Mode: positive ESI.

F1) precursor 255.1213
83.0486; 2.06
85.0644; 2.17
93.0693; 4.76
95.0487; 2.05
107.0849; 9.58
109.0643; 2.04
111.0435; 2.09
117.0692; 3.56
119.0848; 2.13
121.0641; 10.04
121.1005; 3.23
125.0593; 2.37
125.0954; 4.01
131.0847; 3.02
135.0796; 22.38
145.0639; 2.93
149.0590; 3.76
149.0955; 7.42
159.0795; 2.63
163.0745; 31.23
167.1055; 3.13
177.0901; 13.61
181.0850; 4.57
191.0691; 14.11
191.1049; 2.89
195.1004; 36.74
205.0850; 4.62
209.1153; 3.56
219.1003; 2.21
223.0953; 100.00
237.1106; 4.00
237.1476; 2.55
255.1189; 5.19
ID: Likely formula C13H18O5 ([M+H]+, ion C13H19O5+). Retention 5.5 min.
Fragment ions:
  93.0693 C7H9+
  107.0849 C8H11+
  121.0641 C8H9O+
  125.0954 C8H13O+
  135.0796 C9H11O+
  149.0955 C10H13O+
  163.0745 C10H11O2+ loss of C3H8O3
  177.0901 C11H13O2+ loss of C2H6O3
  181.0850 C10H13O3+ loss of C3H6O2
  191.0691 C11H11O3+ loss of C2H8O2
  195.1004 C11H15O3+ loss of C2H4O2
  205.0850 C12H13O3+ loss of CH6O2
  223.0953 C12H15O4+ loss of CH4O
  237.1106 C13H17O4+ loss of H2O
  255.1189 C13H19O5+ (precursor)

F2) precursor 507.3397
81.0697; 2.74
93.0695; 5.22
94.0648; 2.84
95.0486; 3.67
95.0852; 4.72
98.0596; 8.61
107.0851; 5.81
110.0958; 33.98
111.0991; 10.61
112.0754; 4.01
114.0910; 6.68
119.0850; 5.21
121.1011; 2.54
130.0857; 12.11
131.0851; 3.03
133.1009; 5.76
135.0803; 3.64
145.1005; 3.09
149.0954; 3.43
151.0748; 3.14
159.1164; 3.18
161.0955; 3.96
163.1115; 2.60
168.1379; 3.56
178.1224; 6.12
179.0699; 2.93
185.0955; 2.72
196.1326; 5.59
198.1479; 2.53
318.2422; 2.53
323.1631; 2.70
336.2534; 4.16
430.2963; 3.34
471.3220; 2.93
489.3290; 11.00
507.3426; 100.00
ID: Ion formula C28H47N2O6+; adduct and structure open. Retention 5.5 min.
Fragment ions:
  81.0697 C6H9+
  93.0695 C7H9+
  94.0648 C6H8N+
  95.0486 C6H7O+
  95.0852 C7H11+
  98.0596 C5H8NO+
  107.0851 C8H11+
  110.0958 C7H12N+
  112.0754 C6H10NO+
  114.0910 C6H12NO+
  119.0850 C9H11+
  121.1011 C9H13+
  130.0857 C6H12NO2+
  131.0851 C10H11+
  133.1009 C10H13+
  135.0803 C9H11O+
  145.1005 C11H13+
  149.0954 C10H13O+
  151.0748 C9H11O2+
  159.1164 C12H15+
  161.0955 C11H13O+
  163.1115 C11H15O+
  168.1379 C10H18NO+
  178.1224 C11H16NO+
  179.0699 C10H11O3+
  185.0955 C13H13O+
  196.1326 C11H18NO2+
  198.1479 C11H20NO2+
  489.3290 C28H45N2O5+ loss of H2O
  507.3426 C28H47N2O6+ (precursor)

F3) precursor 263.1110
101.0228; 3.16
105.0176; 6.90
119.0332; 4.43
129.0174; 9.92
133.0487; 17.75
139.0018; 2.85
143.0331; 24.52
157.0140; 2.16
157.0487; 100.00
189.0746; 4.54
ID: Likely formula C11H18O7 ([M+H]+, ion C11H19O7+). Likely class: Carboxylic acids and derivatives. Retention 5.5 min.
Fragment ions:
  105.0176 C3H5O4+
  119.0332 C4H7O4+
  129.0174 C5H5O4+
  133.0487 C5H9O4+
  143.0331 C6H7O4+
  157.0487 C7H9O4+
  189.0746 C8H13O5+ loss of C3H6O2

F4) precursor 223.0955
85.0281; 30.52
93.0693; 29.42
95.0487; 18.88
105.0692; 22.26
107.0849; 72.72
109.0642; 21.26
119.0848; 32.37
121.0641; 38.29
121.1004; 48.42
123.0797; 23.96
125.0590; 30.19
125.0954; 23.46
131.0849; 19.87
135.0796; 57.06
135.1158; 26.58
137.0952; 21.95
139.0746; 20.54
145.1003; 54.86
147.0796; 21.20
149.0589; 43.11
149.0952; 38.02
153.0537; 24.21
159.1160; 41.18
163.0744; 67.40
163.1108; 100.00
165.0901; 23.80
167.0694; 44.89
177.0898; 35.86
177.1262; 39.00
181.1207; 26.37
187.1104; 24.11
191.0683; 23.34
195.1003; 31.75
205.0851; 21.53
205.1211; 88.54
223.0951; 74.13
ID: Ion formula C12H15O4+; adduct and structure open. Retention 5.6 min.
Fragment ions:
  85.0281 C4H5O2+
  93.0693 C7H9+
  95.0487 C6H7O+
  105.0692 C8H9+
  107.0849 C8H11+
  109.0642 C7H9O+
  119.0848 C9H11+
  121.0641 C8H9O+
  121.1004 C9H13+
  123.0797 C8H11O+
  125.0590 C7H9O2+ loss of C5H6O2
  125.0954 C8H13O+ loss of C4H2O3
  131.0849 C10H11+ loss of C2H4O4
  135.0796 C9H11O+ loss of C3H4O3
  135.1158 C10H15+ loss of C2O4
  137.0952 C9H13O+ loss of C3H2O3
  139.0746 C8H11O2+ loss of C4H4O2
  145.1003 C11H13+ loss of CH2O4
  147.0796 C10H11O+ loss of C2H4O3
  149.0589 C9H9O2+ loss of C3H6O2
  149.0952 C10H13O+ loss of C2H2O3
  153.0537 C8H9O3+ loss of C4H6O
  163.0744 C10H11O2+ loss of C2H4O2
  165.0901 C10H13O2+ loss of C2H2O2
  167.0694 C9H11O3+ loss of C3H4O
  177.0898 C11H13O2+ loss of CH2O2
  191.0683 C11H11O3+ loss of CH4O
  195.1003 C11H15O3+ loss of CO
  205.0851 C12H13O3+ loss of H2O
  223.0951 C12H15O4+ (precursor)

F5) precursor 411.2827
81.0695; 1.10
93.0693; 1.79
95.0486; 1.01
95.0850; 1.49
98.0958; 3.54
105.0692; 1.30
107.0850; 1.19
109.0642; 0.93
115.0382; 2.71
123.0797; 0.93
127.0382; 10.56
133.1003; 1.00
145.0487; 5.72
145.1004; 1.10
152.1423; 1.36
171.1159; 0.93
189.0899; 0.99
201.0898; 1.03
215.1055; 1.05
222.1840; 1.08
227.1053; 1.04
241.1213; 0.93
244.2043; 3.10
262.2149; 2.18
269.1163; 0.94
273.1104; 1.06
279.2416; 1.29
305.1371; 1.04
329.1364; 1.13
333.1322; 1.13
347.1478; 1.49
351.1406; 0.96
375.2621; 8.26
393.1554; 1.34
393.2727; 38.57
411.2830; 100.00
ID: Likely formula C22H38N2O5 ([M+H]+, ion C22H39N2O5+). Retention 5.6 min.
Fragment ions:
  93.0693 C7H9+
  98.0958 C6H12N+
  115.0382 C5H7O3+
  127.0382 C6H7O3+
  145.0487 C6H9O4+
  244.2043 C17H26N+
  262.2149 C17H28NO+
  375.2621 C22H35N2O3+ loss of 2 H2O
  393.2727 C22H37N2O4+ loss of H2O
  411.2830 C22H39N2O5+ (precursor)

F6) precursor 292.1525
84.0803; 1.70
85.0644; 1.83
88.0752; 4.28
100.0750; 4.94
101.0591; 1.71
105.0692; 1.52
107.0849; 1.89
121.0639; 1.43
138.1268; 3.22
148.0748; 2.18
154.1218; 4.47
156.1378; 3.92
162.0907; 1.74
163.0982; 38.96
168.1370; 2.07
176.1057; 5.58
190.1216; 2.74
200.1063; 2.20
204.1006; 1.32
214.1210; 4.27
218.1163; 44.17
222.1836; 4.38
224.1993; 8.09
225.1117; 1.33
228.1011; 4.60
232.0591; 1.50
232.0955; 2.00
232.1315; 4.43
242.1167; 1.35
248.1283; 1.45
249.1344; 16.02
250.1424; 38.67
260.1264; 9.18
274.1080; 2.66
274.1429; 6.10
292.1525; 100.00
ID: Likely formula C16H21NO4 ([M+H]+, ion C16H22NO4+). Retention 5.6 min.
Fragment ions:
  85.0644 C5H9O+
  88.0752 C4H10NO+
  100.0750 C5H10NO+
  107.0849 C8H11+
  138.1268 C9H16N+
  148.0748 C9H10NO+
  154.1218 C9H16NO+
  156.1378 C9H18NO+
  163.0982 C10H13NO+•
  168.1370 C10H18NO+
  176.1057 C11H14NO+
  190.1216 C12H16NO+
  200.1063 C13H14NO+ loss of C3H8O3
  214.1210 C14H16NO+ loss of C2H6O3
  218.1163 C13H16NO2+ loss of C3H6O2
  228.1011 C14H14NO2+ loss of C2H8O2
  232.0955 C13H14NO3+ loss of C3H8O
  232.1315 C14H18NO2+ loss of C2H4O2
  249.1344 C14H19NO3+•
  250.1424 C14H20NO3+ loss of C2H2O
  260.1264 C15H18NO3+ loss of CH4O
  274.1429 C16H20NO3+ loss of H2O
  292.1525 C16H22NO4+ (precursor)

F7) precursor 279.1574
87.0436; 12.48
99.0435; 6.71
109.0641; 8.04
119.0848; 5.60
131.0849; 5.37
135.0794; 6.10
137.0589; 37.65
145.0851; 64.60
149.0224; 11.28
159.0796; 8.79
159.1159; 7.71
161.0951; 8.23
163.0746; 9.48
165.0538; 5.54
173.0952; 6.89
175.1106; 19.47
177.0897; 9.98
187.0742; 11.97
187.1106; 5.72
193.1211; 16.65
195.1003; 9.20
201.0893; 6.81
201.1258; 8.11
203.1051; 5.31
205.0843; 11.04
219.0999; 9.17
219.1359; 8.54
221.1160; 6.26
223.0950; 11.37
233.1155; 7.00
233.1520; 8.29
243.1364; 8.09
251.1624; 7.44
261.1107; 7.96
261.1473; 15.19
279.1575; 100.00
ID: Ion formula C16H23O4+; adduct and structure open. Retention 5.6 min.
Fragment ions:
  87.0436 C4H7O2+
  99.0435 C5H7O2+
  109.0641 C7H9O+
  119.0848 C9H11+
  131.0849 C10H11+
  135.0794 C9H11O+
  137.0589 C8H9O2+
  145.0851 C7H13O3+
  149.0224 C8H5O3+
  159.0796 C11H11O+
  159.1159 C12H15+
  161.0951 C11H13O+
  163.0746 C10H11O2+
  165.0538 C9H9O3+
  173.0952 C12H13O+
  175.1106 C12H15O+
  177.0897 C11H13O2+
  187.1106 C13H15O+ loss of C3H8O3
  193.1211 C12H17O2+ loss of C4H6O2
  195.1003 C11H15O3+ loss of C5H8O
  201.0893 C13H13O2+ loss of C3H10O2
  201.1258 C14H17O+ loss of C2H6O3
  203.1051 C13H15O2+ loss of C3H8O2
  205.0843 C12H13O3+ loss of C4H10O
  219.0999 C13H15O3+ loss of C3H8O
  219.1359 C14H19O2+ loss of C2H4O2
  221.1160 C13H17O3+ loss of C3H6O
  223.0950 C12H15O4+ loss of C4H8
  233.1155 C14H17O3+ loss of C2H6O
  233.1520 C15H21O2+ loss of CH2O2
  243.1364 C16H19O2+ loss of 2 H2O
  251.1624 C15H23O3+ loss of CO
  261.1473 C16H21O3+ loss of H2O
  279.1575 C16H23O4+ (precursor)

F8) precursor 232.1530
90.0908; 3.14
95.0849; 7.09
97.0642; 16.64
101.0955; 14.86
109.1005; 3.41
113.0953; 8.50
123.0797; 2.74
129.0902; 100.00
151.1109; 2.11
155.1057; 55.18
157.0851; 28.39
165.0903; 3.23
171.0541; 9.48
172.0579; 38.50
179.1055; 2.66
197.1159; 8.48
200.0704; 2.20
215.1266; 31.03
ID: Likely formula C11H18O4 ([M+NH4]+, ion C11H22NO4+). Retention 5.6 min.
Fragment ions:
  95.0849 C7H11+
  97.0642 C6H9O+
  101.0955 C6H13O+
  113.0953 C7H13O+
  129.0902 C7H13O2+
  155.1057 C9H15O2+ loss of C2H7NO2
  157.0851 C8H13O3+ loss of C3H9NO
  197.1159 C11H17O3+ loss of H2O + NH3
  215.1266 C11H19O4+ loss of NH3

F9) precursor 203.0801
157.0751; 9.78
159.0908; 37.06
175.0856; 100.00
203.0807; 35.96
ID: Likely formula C11H10N2O2 ([M+H]+, ion C11H11N2O2+). Retention 5.6 min.
Fragment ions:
  157.0751 C10H9N2+ loss of CH2O2
  159.0908 C10H11N2+ loss of CO2
  175.0856 C10H11N2O+ loss of CO
  203.0807 C11H11N2O2+ (precursor)
Possible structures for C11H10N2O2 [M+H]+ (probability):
  6,7-dimethylquinoxaline-2-carboxylic acid, Cc1cc2ncc(C(=O)O)nc2cc1C 29%
  other 71%

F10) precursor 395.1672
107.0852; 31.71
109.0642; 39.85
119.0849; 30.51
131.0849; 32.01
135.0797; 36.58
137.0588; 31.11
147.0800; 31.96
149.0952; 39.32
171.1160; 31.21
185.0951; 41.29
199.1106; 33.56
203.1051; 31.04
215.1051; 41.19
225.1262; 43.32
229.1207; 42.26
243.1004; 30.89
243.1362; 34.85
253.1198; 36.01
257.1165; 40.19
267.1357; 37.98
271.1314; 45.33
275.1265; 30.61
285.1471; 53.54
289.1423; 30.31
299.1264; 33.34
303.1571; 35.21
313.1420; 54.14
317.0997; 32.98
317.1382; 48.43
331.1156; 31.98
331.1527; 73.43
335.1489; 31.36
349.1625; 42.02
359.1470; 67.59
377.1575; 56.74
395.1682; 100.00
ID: Likely formula C20H26O8 ([M+H]+, ion C20H27O8+). Retention 5.7 min.
Fragment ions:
  107.0852 C8H11+
  109.0642 C7H9O+
  119.0849 C9H11+
  131.0849 C10H11+
  135.0797 C9H11O+
  137.0588 C8H9O2+
  147.0800 C10H11O+
  149.0952 C10H13O+
  171.1160 C13H15+
  185.0951 C13H13O+
  199.1106 C14H15O+
  203.1051 C13H15O2+
  215.1051 C14H15O2+
  225.1262 C16H17O+
  229.1207 C15H17O2+
  243.1004 C15H15O3+
  243.1362 C16H19O2+
  253.1198 C17H17O2+
  257.1165 C16H17O3+
  267.1357 C18H19O2+
  271.1314 C17H19O3+
  275.1265 C16H19O4+
  285.1471 C18H21O3+
  289.1423 C17H21O4+
  299.1264 C18H19O4+ loss of C2H8O4
  303.1571 C18H23O4+ loss of C2H4O4
  313.1420 C19H21O4+ loss of CH6O4
  317.0997 C17H17O6+ loss of C3H10O2
  331.1156 C18H19O6+ loss of C2H8O2
  331.1527 C19H23O5+ loss of CH2O2 + H2O
  349.1625 C19H25O6+ loss of CH2O2
  359.1470 C20H23O6+ loss of 2 H2O
  377.1575 C20H25O7+ loss of H2O
  395.1682 C20H27O8+ (precursor)

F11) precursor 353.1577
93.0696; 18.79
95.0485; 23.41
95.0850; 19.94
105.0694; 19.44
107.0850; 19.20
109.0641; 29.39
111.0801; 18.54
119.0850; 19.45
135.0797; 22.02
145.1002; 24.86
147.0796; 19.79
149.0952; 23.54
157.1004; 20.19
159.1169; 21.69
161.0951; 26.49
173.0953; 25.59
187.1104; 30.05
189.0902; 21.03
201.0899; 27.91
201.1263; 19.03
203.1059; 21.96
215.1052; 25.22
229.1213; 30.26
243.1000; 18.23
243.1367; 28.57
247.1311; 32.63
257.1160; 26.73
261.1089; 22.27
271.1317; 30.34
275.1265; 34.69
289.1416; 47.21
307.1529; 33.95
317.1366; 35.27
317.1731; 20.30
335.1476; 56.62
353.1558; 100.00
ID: Likely formula C18H24O7 ([M+H]+, ion C18H25O7+). Retention 5.7 min.
Fragment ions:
  93.0696 C7H9+
  95.0485 C6H7O+
  95.0850 C7H11+
  105.0694 C8H9+
  107.0850 C8H11+
  109.0641 C7H9O+
  111.0801 C7H11O+
  119.0850 C9H11+
  135.0797 C9H11O+
  145.1002 C11H13+
  147.0796 C10H11O+
  149.0952 C10H13O+
  157.1004 C12H13+
  161.0951 C11H13O+
  173.0953 C12H13O+
  187.1104 C13H15O+
  189.0902 C12H13O2+
  201.0899 C13H13O2+
  201.1263 C14H17O+
  203.1059 C13H15O2+
  215.1052 C14H15O2+
  229.1213 C15H17O2+
  243.1000 C15H15O3+
  243.1367 C16H19O2+
  247.1311 C15H19O3+
  257.1160 C16H17O3+ loss of C2H8O4
  271.1317 C17H19O3+ loss of CH6O4
  275.1265 C16H19O4+ loss of C2H6O3
  289.1416 C17H21O4+ loss of CH2O2 + H2O
  307.1529 C17H23O5+ loss of CH2O2
  317.1366 C18H21O5+ loss of 2 H2O
  335.1476 C18H23O6+ loss of H2O
  353.1558 C18H25O7+ (precursor)

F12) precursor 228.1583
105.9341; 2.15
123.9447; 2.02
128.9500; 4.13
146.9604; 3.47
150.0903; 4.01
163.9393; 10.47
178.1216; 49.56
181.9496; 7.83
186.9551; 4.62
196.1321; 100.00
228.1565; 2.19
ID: Ion formula C12H22NO3+; adduct and structure open. Retention 5.7 min.
Fragment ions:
  150.0903 C9H12NO+ loss of C3H10O2
  178.1216 C11H16NO+ loss of CH6O2
  196.1321 C11H18NO2+ loss of CH4O
  228.1565 C12H22NO3+ (precursor)

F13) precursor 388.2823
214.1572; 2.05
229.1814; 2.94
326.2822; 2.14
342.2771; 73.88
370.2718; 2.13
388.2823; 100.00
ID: Ion formula C24H38NO3+; adduct and structure open. Retention 5.7 min.
Fragment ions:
  342.2771 C23H36NO+ loss of CH2O2
  388.2823 C24H38NO3+ (precursor)

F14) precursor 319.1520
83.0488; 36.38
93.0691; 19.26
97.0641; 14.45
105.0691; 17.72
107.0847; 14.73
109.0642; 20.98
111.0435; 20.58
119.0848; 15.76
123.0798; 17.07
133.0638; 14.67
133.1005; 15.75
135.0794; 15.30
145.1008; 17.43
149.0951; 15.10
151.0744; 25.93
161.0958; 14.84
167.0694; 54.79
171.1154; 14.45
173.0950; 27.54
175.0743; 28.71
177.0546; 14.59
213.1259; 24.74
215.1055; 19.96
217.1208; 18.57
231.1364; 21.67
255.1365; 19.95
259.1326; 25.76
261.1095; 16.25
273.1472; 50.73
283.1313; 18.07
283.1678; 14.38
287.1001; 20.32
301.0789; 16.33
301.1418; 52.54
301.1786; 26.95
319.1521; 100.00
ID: Ion formula C18H23O5+; adduct and structure open. Retention 5.7 min.
Fragment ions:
  83.0488 C5H7O+
  93.0691 C7H9+
  97.0641 C6H9O+
  105.0691 C8H9+
  107.0847 C8H11+
  109.0642 C7H9O+
  111.0435 C6H7O2+
  119.0848 C9H11+
  123.0798 C8H11O+
  133.0638 C9H9O+
  133.1005 C10H13+
  135.0794 C9H11O+
  145.1008 C11H13+
  149.0951 C10H13O+
  151.0744 C9H11O2+
  161.0958 C11H13O+
  167.0694 C9H11O3+
  171.1154 C13H15+
  173.0950 C12H13O+
  175.0743 C11H11O2+
  213.1259 C15H17O+
  215.1055 C14H15O2+
  217.1208 C14H17O2+
  231.1364 C15H19O2+ loss of C3H4O3
  255.1365 C17H19O2+ loss of CH2O2 + H2O
  261.1095 C15H17O4+ loss of C3H6O
  273.1472 C17H21O3+ loss of CH2O2
  283.1313 C18H19O3+ loss of 2 H2O
  301.1418 C18H21O4+ loss of H2O
  319.1521 C18H23O5+ (precursor)

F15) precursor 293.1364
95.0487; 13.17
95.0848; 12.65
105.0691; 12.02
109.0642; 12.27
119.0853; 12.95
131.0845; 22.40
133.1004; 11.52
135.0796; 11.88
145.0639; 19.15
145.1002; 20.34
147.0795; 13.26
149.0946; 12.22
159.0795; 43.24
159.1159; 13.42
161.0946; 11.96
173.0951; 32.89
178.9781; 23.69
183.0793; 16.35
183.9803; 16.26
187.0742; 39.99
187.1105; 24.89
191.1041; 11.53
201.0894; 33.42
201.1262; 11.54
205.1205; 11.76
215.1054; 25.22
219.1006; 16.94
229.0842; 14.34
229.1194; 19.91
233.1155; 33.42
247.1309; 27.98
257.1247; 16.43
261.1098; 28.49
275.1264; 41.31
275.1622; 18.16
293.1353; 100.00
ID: Ion formula C16H21O5+; adduct and structure open. Retention 5.7 min.
Fragment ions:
  95.0487 C6H7O+
  95.0848 C7H11+
  105.0691 C8H9+
  109.0642 C7H9O+
  119.0853 C9H11+
  131.0845 C10H11+
  133.1004 C10H13+
  135.0796 C9H11O+
  145.0639 C10H9O+
  145.1002 C11H13+
  147.0795 C10H11O+
  149.0946 C10H13O+
  159.0795 C11H11O+
  159.1159 C12H15+
  161.0946 C11H13O+
  173.0951 C12H13O+
  183.0793 C13H11O+
  187.0742 C12H11O2+
  187.1105 C13H15O+
  201.0894 C13H13O2+ loss of C3H8O3
  201.1262 C14H17O+ loss of C2H4O4
  205.1205 C13H17O2+ loss of C3H4O3
  215.1054 C14H15O2+ loss of C2H6O3
  219.1006 C13H15O3+ loss of C3H6O2
  229.0842 C14H13O3+ loss of C2H8O2
  233.1155 C14H17O3+ loss of C2H4O2
  247.1309 C15H19O3+ loss of CH2O2
  261.1098 C15H17O4+ loss of CH4O
  275.1264 C16H19O4+ loss of H2O
  293.1353 C16H21O5+ (precursor)

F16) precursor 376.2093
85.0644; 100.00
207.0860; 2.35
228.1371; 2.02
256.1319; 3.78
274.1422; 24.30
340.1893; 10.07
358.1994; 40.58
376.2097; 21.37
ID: Ion formula C21H30NO5+; adduct and structure open. Retention 5.8 min.
Fragment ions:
  85.0644 C5H9O+
  274.1422 C16H20NO3+
  340.1893 C21H26NO3+ loss of 2 H2O
  358.1994 C21H28NO4+ loss of H2O
  376.2097 C21H30NO5+ (precursor)

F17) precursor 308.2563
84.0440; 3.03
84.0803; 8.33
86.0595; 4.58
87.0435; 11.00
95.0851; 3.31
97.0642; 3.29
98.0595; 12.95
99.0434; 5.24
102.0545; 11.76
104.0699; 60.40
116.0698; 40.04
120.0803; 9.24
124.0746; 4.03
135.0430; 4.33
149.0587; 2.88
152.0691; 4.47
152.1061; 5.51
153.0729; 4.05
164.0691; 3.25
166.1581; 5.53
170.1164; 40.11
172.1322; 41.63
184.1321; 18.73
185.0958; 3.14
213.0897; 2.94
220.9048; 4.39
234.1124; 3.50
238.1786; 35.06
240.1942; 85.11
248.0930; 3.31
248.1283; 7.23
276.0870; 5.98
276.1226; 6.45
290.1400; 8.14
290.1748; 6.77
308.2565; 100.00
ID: Ion formula C19H34NO2+; adduct and structure open. Retention 5.8 min.
Fragment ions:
  84.0803 C5H10N+
  86.0595 C4H8NO+
  87.0435 C4H7O2+
  98.0595 C5H8NO+
  99.0434 C5H7O2+
  102.0545 C4H8NO2+
  104.0699 C4H10NO2+
  116.0698 C5H10NO2+
  120.0803 C8H10N+
  124.0746 C7H10NO+
  135.0430 C8H7O2+
  152.0691 C8H10NO2+
  152.1061 C9H14NO+
  166.1581 C11H20N+
  170.1164 C9H16NO2+
  172.1322 C9H18NO2+
  184.1321 C10H18NO2+
  238.1786 C14H24NO2+ loss of C5H10
  240.1942 C14H26NO2+ loss of C5H8
  308.2565 C19H34NO2+ (precursor)

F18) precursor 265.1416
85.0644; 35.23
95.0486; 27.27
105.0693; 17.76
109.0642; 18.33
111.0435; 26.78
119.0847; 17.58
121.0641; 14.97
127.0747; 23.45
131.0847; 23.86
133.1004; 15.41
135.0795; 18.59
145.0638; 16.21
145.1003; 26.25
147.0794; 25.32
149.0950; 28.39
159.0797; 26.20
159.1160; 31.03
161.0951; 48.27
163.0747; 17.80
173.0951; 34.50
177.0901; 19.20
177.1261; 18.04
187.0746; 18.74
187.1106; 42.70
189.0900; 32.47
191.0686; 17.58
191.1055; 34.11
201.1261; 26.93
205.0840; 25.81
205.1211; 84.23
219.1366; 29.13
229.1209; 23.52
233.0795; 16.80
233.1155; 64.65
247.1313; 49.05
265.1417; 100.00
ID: Ion formula C15H21O4+; adduct and structure open. Retention 5.8 min.
Fragment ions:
  85.0644 C5H9O+
  95.0486 C6H7O+
  105.0693 C8H9+
  109.0642 C7H9O+
  111.0435 C6H7O2+
  119.0847 C9H11+
  121.0641 C8H9O+
  127.0747 C7H11O2+
  131.0847 C10H11+
  133.1004 C10H13+
  135.0795 C9H11O+
  145.0638 C10H9O+
  145.1003 C11H13+
  147.0794 C10H11O+
  149.0950 C10H13O+
  159.0797 C11H11O+
  159.1160 C12H15+
  161.0951 C11H13O+
  163.0747 C10H11O2+
  173.0951 C12H13O+ loss of C3H8O3
  177.0901 C11H13O2+ loss of C4H8O2
  177.1261 C12H17O+ loss of C3H4O3
  187.0746 C12H11O2+ loss of C3H10O2
  187.1106 C13H15O+ loss of C2H6O3
  189.0900 C12H13O2+ loss of C3H8O2
  191.0686 C11H11O3+ loss of C4H10O
  191.1055 C12H15O2+ loss of C3H6O2
  201.1261 C14H17O+ loss of CH2O2 + H2O
  205.0840 C12H13O3+ loss of C3H8O
  205.1211 C13H17O2+ loss of C2H4O2
  219.1366 C14H19O2+ loss of CH2O2
  229.1209 C15H17O2+ loss of 2 H2O
  233.1155 C14H17O3+ loss of CH4O
  247.1313 C15H19O3+ loss of H2O
  265.1417 C15H21O4+ (precursor)

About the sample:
Source given for the study: environmental samples
Instrument: Q Exactive
Study design: Non-targeted LC-MS/MS of seawater dissolved organic matter and sea spray aerosol from a mesocosm experiment with induced phytoplankton blooms. Samples come from three blooms and replicate mesocosm tanks (MART A, B, C), with filter, PPL and methanol blanks.
Bloom: 3
Extract: PPL solid-phase extraction
Setting: BEAST 2018 mesocosm experiment
Material: seawater dissolved organic matter
Study: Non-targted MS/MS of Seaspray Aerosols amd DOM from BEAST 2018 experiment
